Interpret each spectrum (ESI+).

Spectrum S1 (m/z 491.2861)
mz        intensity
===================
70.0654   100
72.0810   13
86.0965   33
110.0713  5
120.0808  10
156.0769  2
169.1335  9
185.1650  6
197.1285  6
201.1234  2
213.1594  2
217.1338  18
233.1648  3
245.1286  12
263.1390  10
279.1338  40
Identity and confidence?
Ion C25H39N4O6+, likely [M+H]+ of C25H38N4O6; structure open. Elutes at 164 s.
Chance of each structure for C25H38N4O6 [M+H]+: CCC(C)C(N)C(=O)NC(C(=O)N1CCCC1C(=O)NC(Cc1ccc(O)cc1)C(=O)O)C(C)C (in silico), p=0.08 | CCC(C)C(NC(=O)C(N)C(C)C)C(=O)N1CCCC1C(=O)NC(Cc1ccc(O)cc1)C(=O)O (in silico), p=0.03 | other, p=0.89
Peak assignments: m/z 70.0654 C4H8N+ | m/z 72.0810 C4H10N+ | m/z 86.0965 C5H12N+ | m/z 110.0713 C5H8N3+ | m/z 120.0808 C8H10N+ | m/z 169.1335 C9H17N2O+ | m/z 185.1650 C10H21N2O+ | m/z 197.1285 C10H17N2O2+ | m/z 217.1338 C13H17N2O+ | m/z 245.1286 C14H17N2O2+ | m/z 263.1390 C14H19N2O3+ | m/z 279.1338 C14H19N2O4+

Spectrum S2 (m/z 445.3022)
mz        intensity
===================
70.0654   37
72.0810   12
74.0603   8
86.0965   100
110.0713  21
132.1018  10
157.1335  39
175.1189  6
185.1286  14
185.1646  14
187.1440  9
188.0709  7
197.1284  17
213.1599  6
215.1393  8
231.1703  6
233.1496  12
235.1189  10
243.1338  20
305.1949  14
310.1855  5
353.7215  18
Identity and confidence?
Ion C21H41N4O6+, likely [M+H]+ of C21H40N4O6; structure open. Elutes at 175 s.
Peak assignments: m/z 70.0654 C4H8N+ | m/z 72.0810 C4H10N+ | m/z 74.0603 C3H8NO+ | m/z 86.0965 C5H12N+ | m/z 110.0713 C5H8N3+ | m/z 132.1018 C6H14NO2+ | m/z 157.1335 C8H17N2O+ | m/z 175.1189 C6H15N4O2+ | m/z 185.1286 C9H17N2O2+ | m/z 185.1646 C10H21N2O+ | m/z 187.1440 C9H19N2O2+ | m/z 188.0709 C11H10NO2+ | m/z 197.1284 C10H17N2O2+ | m/z 213.1599 C11H21N2O2+ | m/z 215.1393 C10H19N2O3+ | m/z 231.1703 C11H23N2O3+ | m/z 233.1496 C10H21N2O4+ | m/z 235.1189 C11H15N4O2+ | m/z 243.1338 C11H19N2O4+ | m/z 305.1949 C15H29O6+ loss of C6H12N4

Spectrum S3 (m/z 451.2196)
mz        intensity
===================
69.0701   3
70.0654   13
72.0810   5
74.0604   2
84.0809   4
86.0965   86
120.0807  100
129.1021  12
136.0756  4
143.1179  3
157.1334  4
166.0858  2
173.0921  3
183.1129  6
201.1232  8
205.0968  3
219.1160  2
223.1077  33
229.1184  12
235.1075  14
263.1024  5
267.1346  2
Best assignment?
Ion C21H31N4O7+, likely [M+H]+ of C21H30N4O7; structure open. Likely class: Polypeptides. Elutes at 161 s.
Chance of each structure for C21H30N4O7 [M+H]+: CC(C)C(NC(=O)C(N)CCC(=O)O)C(=O)NC(Cc1ccccc1)C(=O)NCC(=O)O (in silico), p=0.22 | other, p=0.78
Peak assignments: m/z 70.0654 C4H8N+ | m/z 72.0810 C4H10N+ | m/z 84.0809 C5H10N+ | m/z 86.0965 C5H12N+ | m/z 120.0807 C8H10N+ | m/z 129.1021 C6H13N2O+ | m/z 136.0756 C8H10NO+ | m/z 157.1334 C8H17N2O+ | m/z 183.1129 C9H15N2O2+ | m/z 201.1232 C9H17N2O3+ | m/z 223.1077 C11H15N2O3+ | m/z 229.1184 C10H17N2O4+ | m/z 235.1075 C12H15N2O3+ | m/z 263.1024 C13H15N2O4+ loss of C8H16N2O3

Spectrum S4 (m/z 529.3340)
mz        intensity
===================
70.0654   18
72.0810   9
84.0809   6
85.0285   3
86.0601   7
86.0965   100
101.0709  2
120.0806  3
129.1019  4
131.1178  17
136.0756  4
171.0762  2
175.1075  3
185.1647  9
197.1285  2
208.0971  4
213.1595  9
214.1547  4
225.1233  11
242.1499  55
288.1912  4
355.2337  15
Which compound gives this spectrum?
Ion C24H45N6O7+, likely [M+H]+ of C24H44N6O7; structure open. Likely class: Carboxylic acids and derivatives. Elutes at 162 s.
Peak assignments: m/z 70.0654 C4H8N+ | m/z 72.0810 C4H10N+ | m/z 84.0809 C5H10N+ | m/z 86.0601 C4H8NO+ | m/z 86.0965 C5H12N+ | m/z 131.1178 C6H15N2O+ | m/z 136.0756 C8H10NO+ | m/z 185.1647 C10H21N2O+ | m/z 208.0971 C11H14NO3+ | m/z 213.1595 C11H21N2O2+ | m/z 214.1547 C10H20N3O2+ | m/z 225.1233 C11H17N2O3+ | m/z 242.1499 C11H20N3O3+ | m/z 355.2337 C17H31N4O4+ loss of C7H14N2O3

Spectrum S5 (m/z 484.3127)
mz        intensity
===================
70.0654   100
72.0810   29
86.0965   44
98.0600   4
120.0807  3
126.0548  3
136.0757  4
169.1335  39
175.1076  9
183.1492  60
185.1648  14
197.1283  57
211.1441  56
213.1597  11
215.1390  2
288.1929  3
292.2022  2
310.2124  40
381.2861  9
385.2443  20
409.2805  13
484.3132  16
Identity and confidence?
Ion C23H42N5O6+, likely [M+H]+ of C23H41N5O6; structure open. Likely class: Polypeptides. Elutes at 162 s.
Peak assignments: m/z 70.0654 C4H8N+ | m/z 72.0810 C4H10N+ | m/z 86.0965 C5H12N+ | m/z 98.0600 C5H8NO+ | m/z 169.1335 C9H17N2O+ | m/z 175.1076 C7H15N2O3+ | m/z 183.1492 C10H19N2O+ | m/z 185.1648 C10H21N2O+ | m/z 197.1283 C10H17N2O2+ | m/z 211.1441 C11H19N2O2+ | m/z 213.1597 C11H21N2O2+ | m/z 310.2124 C16H28N3O3+ loss of C7H14N2O3 | m/z 381.2861 C20H37N4O3+ loss of C3H5NO3 | m/z 385.2443 C18H33N4O5+ loss of C5H9NO | m/z 409.2805 C21H37N4O4+ loss of C2H5NO2 | m/z 484.3132 C23H42N5O6+ (precursor)

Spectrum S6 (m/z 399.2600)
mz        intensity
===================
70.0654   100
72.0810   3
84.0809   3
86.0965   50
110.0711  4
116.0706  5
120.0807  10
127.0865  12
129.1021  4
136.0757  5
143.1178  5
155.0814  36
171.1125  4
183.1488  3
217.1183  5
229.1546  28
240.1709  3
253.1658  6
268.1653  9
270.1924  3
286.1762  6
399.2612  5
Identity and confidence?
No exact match. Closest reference: diprotin A, CCC(C)C(N)C(=O)N1CCCC1C(=O)NC(C(=O)O)C(C)CC ([M+H]+ 342.2387), shifted by +57.0215 (+C2H3NO). 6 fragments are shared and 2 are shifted. That gives C19H34N4O5 ([M+H]+). The scaffold is a hypothesis. Elutes at 171 s.
Peak assignments: m/z 70.0654 C4H8N+ | m/z 86.0965 C5H12N+ | m/z 116.0706 C5H10NO2+ | m/z 127.0865 C6H11N2O+ | m/z 143.1178 C7H15N2O+ | m/z 155.0814 C7H11N2O2+ | m/z 183.1488 C10H19N2O+ | m/z 229.1546 C11H21N2O3+ loss of C8H14N2O2 | m/z 240.1709 C12H22N3O2+ loss of C7H13NO3 | m/z 268.1653 C13H22N3O3+ loss of C6H13NO2 | m/z 286.1762 C13H24N3O4+ loss of C6H11NO | m/z 399.2612 C19H35N4O5+ (precursor)

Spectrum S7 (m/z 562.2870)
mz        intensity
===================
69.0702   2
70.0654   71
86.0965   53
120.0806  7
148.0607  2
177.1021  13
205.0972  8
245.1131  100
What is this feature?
Ion formula C27H40N5O8+; adduct and structure open. Likely class: Polypeptides. Elutes at 179 s.
Peak assignments: m/z 70.0654 C4H8N+ | m/z 86.0965 C5H12N+ | m/z 120.0806 C8H10N+ | m/z 177.1021 C10H13N2O+ | m/z 205.0972 C11H13N2O2+ | m/z 245.1131 C10H17N2O5+

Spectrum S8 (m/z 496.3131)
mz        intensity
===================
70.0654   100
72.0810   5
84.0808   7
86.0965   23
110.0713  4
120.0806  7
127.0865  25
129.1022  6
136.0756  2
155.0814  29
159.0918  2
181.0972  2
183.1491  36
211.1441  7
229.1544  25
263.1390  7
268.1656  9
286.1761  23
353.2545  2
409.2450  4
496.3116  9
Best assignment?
Ion C24H42N5O6+, likely [M+H]+ of C24H41N5O6; structure open. Likely class: Polypeptides. Elutes at 182 s.
Peak assignments: m/z 70.0654 C4H8N+ | m/z 72.0810 C4H10N+ | m/z 84.0808 C5H10N+ | m/z 86.0965 C5H12N+ | m/z 120.0806 C8H10N+ | m/z 127.0865 C6H11N2O+ | m/z 129.1022 C6H13N2O+ | m/z 155.0814 C7H11N2O2+ | m/z 183.1491 C10H19N2O+ | m/z 211.1441 C11H19N2O2+ | m/z 229.1544 C11H21N2O3+ | m/z 263.1390 C14H19N2O3+ | m/z 268.1656 C13H22N3O3+ | m/z 286.1761 C13H24N3O4+ | m/z 496.3116 C24H42N5O6+ (precursor)

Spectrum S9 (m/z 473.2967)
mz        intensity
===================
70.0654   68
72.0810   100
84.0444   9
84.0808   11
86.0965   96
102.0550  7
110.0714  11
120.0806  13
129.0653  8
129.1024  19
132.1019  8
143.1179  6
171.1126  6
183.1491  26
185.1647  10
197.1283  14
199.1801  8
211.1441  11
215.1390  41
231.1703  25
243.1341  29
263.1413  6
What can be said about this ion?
Ion C22H41N4O7+, likely [M+H]+ of C22H40N4O7; structure open. Elutes at 186 s.
Peak assignments: m/z 70.0654 C4H8N+ | m/z 72.0810 C4H10N+ | m/z 84.0444 C4H6NO+ | m/z 84.0808 C5H10N+ | m/z 86.0965 C5H12N+ | m/z 102.0550 C4H8NO2+ | m/z 110.0714 C5H8N3+ | m/z 120.0806 C8H10N+ | m/z 129.0653 C5H9N2O2+ | m/z 129.1024 C6H13N2O+ | m/z 132.1019 C6H14NO2+ | m/z 143.1179 C7H15N2O+ | m/z 171.1126 C8H15N2O2+ | m/z 183.1491 C10H19N2O+ | m/z 185.1647 C10H21N2O+ | m/z 197.1283 C10H17N2O2+ | m/z 199.1801 C11H23N2O+ | m/z 211.1441 C11H19N2O2+ | m/z 215.1390 C10H19N2O3+ | m/z 231.1703 C11H23N2O3+ | m/z 243.1341 C11H19N2O4+

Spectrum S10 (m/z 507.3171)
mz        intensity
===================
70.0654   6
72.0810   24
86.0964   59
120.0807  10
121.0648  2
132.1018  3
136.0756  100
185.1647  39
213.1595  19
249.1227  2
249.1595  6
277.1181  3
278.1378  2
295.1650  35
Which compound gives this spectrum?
Ion C26H43N4O6+, likely [M+H]+ of C26H42N4O6; structure open. Likely class: Polypeptides. Elutes at 197 s.
Peak assignments: m/z 70.0654 C4H8N+ | m/z 72.0810 C4H10N+ | m/z 86.0964 C5H12N+ | m/z 120.0807 C8H10N+ | m/z 136.0756 C8H10NO+ | m/z 185.1647 C10H21N2O+ | m/z 213.1595 C11H21N2O2+ | m/z 249.1595 C14H21N2O2+ | m/z 295.1650 C15H23N2O4+

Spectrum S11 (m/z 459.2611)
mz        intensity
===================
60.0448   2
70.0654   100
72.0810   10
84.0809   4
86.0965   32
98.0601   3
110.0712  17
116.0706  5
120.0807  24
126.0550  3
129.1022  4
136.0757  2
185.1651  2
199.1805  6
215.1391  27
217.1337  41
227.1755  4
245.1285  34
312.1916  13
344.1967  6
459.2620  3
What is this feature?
Ion C21H39N4O5S+, likely [M+H]+ of C21H38N4O5S; structure open. Likely class: Carboxylic acids and derivatives. Elutes at 172 s.
Peak assignments: m/z 70.0654 C4H8N+ | m/z 72.0810 C4H10N+ | m/z 86.0965 C5H12N+ | m/z 110.0712 C5H8N3+ | m/z 116.0706 C5H10NO2+ | m/z 120.0807 C8H10N+ | m/z 199.1805 C11H23N2O+ | m/z 215.1391 C10H19N2O3+ | m/z 217.1337 C13H17N2O+ | m/z 245.1285 C14H17N2O2+ | m/z 312.1916 C15H26N3O4+ loss of C6H13NOS | m/z 344.1967 C19H26N3O3+ loss of C2H13NO2S | m/z 459.2620 C21H39N4O5S+ (precursor)

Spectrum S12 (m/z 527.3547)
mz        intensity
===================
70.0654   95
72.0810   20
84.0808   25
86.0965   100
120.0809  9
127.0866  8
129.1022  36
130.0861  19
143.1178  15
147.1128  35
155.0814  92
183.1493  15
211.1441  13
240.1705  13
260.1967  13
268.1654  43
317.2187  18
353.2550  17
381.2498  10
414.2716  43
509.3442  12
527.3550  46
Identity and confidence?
Ion C25H47N6O6+, likely [M+H]+ of C25H46N6O6; structure open. Likely class: Polypeptides. Elutes at 184 s.
Peak assignments: m/z 70.0654 C4H8N+ | m/z 72.0810 C4H10N+ | m/z 84.0808 C5H10N+ | m/z 86.0965 C5H12N+ | m/z 120.0809 C8H10N+ | m/z 127.0866 C6H11N2O+ | m/z 129.1022 C6H13N2O+ | m/z 130.0861 C6H12NO2+ | m/z 143.1178 C7H15N2O+ | m/z 147.1128 C6H15N2O2+ | m/z 155.0814 C7H11N2O2+ | m/z 183.1493 C10H19N2O+ | m/z 211.1441 C11H19N2O2+ | m/z 240.1705 C12H22N3O2+ | m/z 260.1967 C12H26N3O3+ | m/z 268.1654 C13H22N3O3+ | m/z 317.2187 C14H29N4O4+ | m/z 353.2550 C18H33N4O3+ loss of C7H14N2O3 | m/z 381.2498 C19H33N4O4+ loss of C6H14N2O2 | m/z 414.2716 C19H36N5O5+ loss of C6H11NO | m/z 509.3442 C25H45N6O5+ loss of H2O | m/z 527.3550 C25H47N6O6+ (precursor)

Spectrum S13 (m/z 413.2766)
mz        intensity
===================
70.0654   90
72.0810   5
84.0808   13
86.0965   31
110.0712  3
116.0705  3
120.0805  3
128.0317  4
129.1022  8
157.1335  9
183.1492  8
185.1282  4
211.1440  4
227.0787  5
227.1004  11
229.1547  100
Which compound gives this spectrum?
Level 3: related to the [M+H]+ ion of diprotin A, CCC(C)C(N)C(=O)N1CCCC1C(=O)NC(C(=O)O)C(C)CC, with +C3H5NO (+71.0371 Da). 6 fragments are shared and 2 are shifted. Ion C20H37N4O5+, neutral C20H36N4O5. The formula is firmer than the structure. Elutes at 160 s.
Peak assignments: m/z 70.0654 C4H8N+ | m/z 86.0965 C5H12N+ | m/z 116.0705 C5H10NO2+ | m/z 157.1335 C8H17N2O+ | m/z 183.1492 C10H19N2O+ | m/z 211.1440 C11H19N2O2+ | m/z 229.1547 C11H21N2O3+ loss of C9H16N2O2

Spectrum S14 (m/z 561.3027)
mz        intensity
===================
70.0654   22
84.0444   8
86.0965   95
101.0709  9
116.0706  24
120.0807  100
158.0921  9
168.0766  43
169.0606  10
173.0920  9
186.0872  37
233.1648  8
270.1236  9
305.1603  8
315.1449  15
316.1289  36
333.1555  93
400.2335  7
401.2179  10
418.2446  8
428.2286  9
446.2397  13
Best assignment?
Ion C27H41N6O7+, likely [M+H]+ of C27H40N6O7; structure open. Likely class: Polypeptides. Elutes at 189 s.
Chance of each structure for C27H40N6O7 [M+H]+: CCC(C)C(NC(=O)C(Cc1ccccc1)NC(=O)CNC(=O)C(N)CCC(N)=O)C(=O)N1CCCC1C(=O)O (in silico), p=0.20 | other, p=0.80
Peak assignments: m/z 70.0654 C4H8N+ | m/z 84.0444 C4H6NO+ | m/z 86.0965 C5H12N+ | m/z 101.0709 C4H9N2O+ | m/z 116.0706 C5H10NO2+ | m/z 120.0807 C8H10N+ | m/z 158.0921 C6H12N3O2+ | m/z 168.0766 C7H10N3O2+ | m/z 169.0606 C7H9N2O3+ | m/z 173.0920 C7H13N2O3+ | m/z 186.0872 C7H12N3O3+ | m/z 233.1648 C14H21N2O+ | m/z 270.1236 C15H16N3O2+ | m/z 316.1289 C16H18N3O4+ | m/z 333.1555 C16H21N4O4+ | m/z 401.2179 C21H29N4O4+ loss of C6H12N2O3 | m/z 418.2446 C21H32N5O4+ loss of C6H9NO3 | m/z 428.2286 C22H30N5O4+ loss of C5H11NO3 | m/z 446.2397 C22H32N5O5+ loss of C5H9NO2

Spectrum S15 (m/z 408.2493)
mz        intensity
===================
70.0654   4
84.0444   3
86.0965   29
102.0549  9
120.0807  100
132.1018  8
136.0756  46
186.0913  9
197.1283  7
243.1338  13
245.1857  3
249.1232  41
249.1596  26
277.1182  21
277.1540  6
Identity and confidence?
Ion C21H34N3O5+, likely [M+H]+ of C21H33N3O5; structure open. Elutes at 188 s.
Peak assignments: m/z 86.0965 C5H12N+ | m/z 102.0549 C4H8NO2+ | m/z 120.0807 C8H10N+ | m/z 132.1018 C6H14NO2+ | m/z 136.0756 C8H10NO+ | m/z 186.0913 C12H12NO+ | m/z 197.1283 C10H17N2O2+ | m/z 243.1338 C11H19N2O4+ loss of C10H15NO | m/z 249.1232 C13H17N2O3+ loss of C8H17NO2 | m/z 249.1596 C14H21N2O2+ loss of C7H13NO3 | m/z 277.1182 C14H17N2O4+ loss of C7H17NO | m/z 277.1540 C15H21N2O3+ loss of C6H13NO2

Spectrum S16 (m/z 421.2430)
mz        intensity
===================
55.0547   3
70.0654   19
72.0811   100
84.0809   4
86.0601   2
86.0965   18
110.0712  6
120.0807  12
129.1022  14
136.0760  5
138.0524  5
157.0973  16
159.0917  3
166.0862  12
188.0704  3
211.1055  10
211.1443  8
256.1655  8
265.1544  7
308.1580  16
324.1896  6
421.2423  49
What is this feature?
Ion C21H33N4O5+, likely [M+H]+ of C21H32N4O5; structure open. Likely class: Polypeptides. Elutes at 176 s.
Peak assignments: m/z 70.0654 C4H8N+ | m/z 72.0811 C4H10N+ | m/z 86.0965 C5H12N+ | m/z 110.0712 C5H8N3+ | m/z 120.0807 C8H10N+ | m/z 129.1022 C6H13N2O+ | m/z 136.0760 C8H10NO+ | m/z 157.0973 C7H13N2O2+ | m/z 166.0862 C9H12NO2+ | m/z 211.1443 C11H19N2O2+ | m/z 256.1655 C12H22N3O3+ loss of C9H11NO2 | m/z 265.1544 C14H21N2O3+ loss of C7H12N2O2 | m/z 421.2423 C21H33N4O5+ (precursor)

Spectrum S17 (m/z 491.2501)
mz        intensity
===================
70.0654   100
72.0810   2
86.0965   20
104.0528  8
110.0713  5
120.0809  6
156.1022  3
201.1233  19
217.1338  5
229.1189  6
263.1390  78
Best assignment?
Ion formula C24H35N4O7+; adduct and structure open. Elutes at 192 s.
Peak assignments: m/z 70.0654 C4H8N+ | m/z 86.0965 C5H12N+ | m/z 110.0713 C5H8N3+ | m/z 120.0809 C8H10N+ | m/z 201.1233 C9H17N2O3+ | m/z 217.1338 C13H17N2O+ | m/z 229.1189 C10H17N2O4+ | m/z 263.1390 C14H19N2O3+

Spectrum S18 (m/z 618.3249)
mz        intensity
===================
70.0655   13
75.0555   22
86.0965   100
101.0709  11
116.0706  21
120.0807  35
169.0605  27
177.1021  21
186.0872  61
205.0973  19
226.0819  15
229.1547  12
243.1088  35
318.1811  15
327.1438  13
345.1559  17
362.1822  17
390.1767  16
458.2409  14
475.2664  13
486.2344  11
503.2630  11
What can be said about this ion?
Ion C29H44N7O8+, likely [M+H]+ of C29H43N7O8; structure open. Likely class: Polypeptides. Elutes at 187 s.
Peak assignments: m/z 70.0655 C4H8N+ | m/z 75.0555 C2H7N2O+ | m/z 86.0965 C5H12N+ | m/z 101.0709 C4H9N2O+ | m/z 116.0706 C5H10NO2+ | m/z 120.0807 C8H10N+ | m/z 169.0605 C7H9N2O3+ | m/z 177.1021 C10H13N2O+ | m/z 186.0872 C7H12N3O3+ | m/z 205.0973 C11H13N2O2+ | m/z 226.0819 C9H12N3O4+ | m/z 229.1547 C11H21N2O3+ | m/z 243.1088 C9H15N4O4+ | m/z 318.1811 C17H24N3O3+ | m/z 327.1438 C16H23O7+ | m/z 345.1559 C17H21N4O4+ | m/z 390.1767 C18H24N5O5+ | m/z 475.2664 C23H35N6O5+ loss of C6H9NO3 | m/z 486.2344 C24H32N5O6+ loss of C5H12N2O2

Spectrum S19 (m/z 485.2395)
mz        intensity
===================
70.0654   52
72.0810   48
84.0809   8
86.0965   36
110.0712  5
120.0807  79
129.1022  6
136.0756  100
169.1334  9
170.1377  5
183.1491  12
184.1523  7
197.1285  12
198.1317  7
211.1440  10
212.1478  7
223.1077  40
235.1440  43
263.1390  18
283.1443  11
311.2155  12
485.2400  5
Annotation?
Ion C25H33N4O6+, likely [M+H]+ of C25H32N4O6; structure open. Likely class: Polypeptides. Elutes at 164 s.
Chance of each structure for C25H32N4O6 [M+H]+: CC(C)C(NC(=O)C(N)Cc1ccc(O)cc1)C(=O)NCC(=O)NC(Cc1ccccc1)C(=O)O (in silico), p=0.14 | other, p=0.86
Peak assignments: m/z 70.0654 C4H8N+ | m/z 72.0810 C4H10N+ | m/z 84.0809 C5H10N+ | m/z 86.0965 C5H12N+ | m/z 110.0712 C5H8N3+ | m/z 120.0807 C8H10N+ | m/z 129.1022 C6H13N2O+ | m/z 136.0756 C8H10NO+ | m/z 169.1334 C9H17N2O+ | m/z 183.1491 C10H19N2O+ | m/z 197.1285 C10H17N2O2+ | m/z 211.1440 C11H19N2O2+ | m/z 223.1077 C11H15N2O3+ | m/z 235.1440 C13H19N2O2+ | m/z 263.1390 C14H19N2O3+ | m/z 283.1443 C17H19N2O2+ | m/z 485.2400 C25H33N4O6+ (precursor)

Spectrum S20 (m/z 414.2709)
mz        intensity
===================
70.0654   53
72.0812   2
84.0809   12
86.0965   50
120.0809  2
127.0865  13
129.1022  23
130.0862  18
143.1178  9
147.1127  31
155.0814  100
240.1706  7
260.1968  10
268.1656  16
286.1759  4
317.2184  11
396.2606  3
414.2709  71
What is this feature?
Ion formula C19H36N5O5+; adduct and structure open. Likely class: Polypeptides. Elutes at 182 s.
Peak assignments: m/z 70.0654 C4H8N+ | m/z 84.0809 C5H10N+ | m/z 86.0965 C5H12N+ | m/z 127.0865 C6H11N2O+ | m/z 129.1022 C6H13N2O+ | m/z 130.0862 C6H12NO2+ | m/z 143.1178 C7H15N2O+ | m/z 147.1127 C6H15N2O2+ | m/z 155.0814 C7H11N2O2+ | m/z 240.1706 C12H22N3O2+ loss of C7H14N2O3 | m/z 260.1968 C12H26N3O3+ loss of C7H10N2O2 | m/z 268.1656 C13H22N3O3+ loss of C6H14N2O2 | m/z 317.2184 C14H29N4O4+ loss of C5H7NO | m/z 414.2709 C19H36N5O5+ (precursor)

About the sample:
Source given for the study: environmental samples
Acquired on: Q Exactive
This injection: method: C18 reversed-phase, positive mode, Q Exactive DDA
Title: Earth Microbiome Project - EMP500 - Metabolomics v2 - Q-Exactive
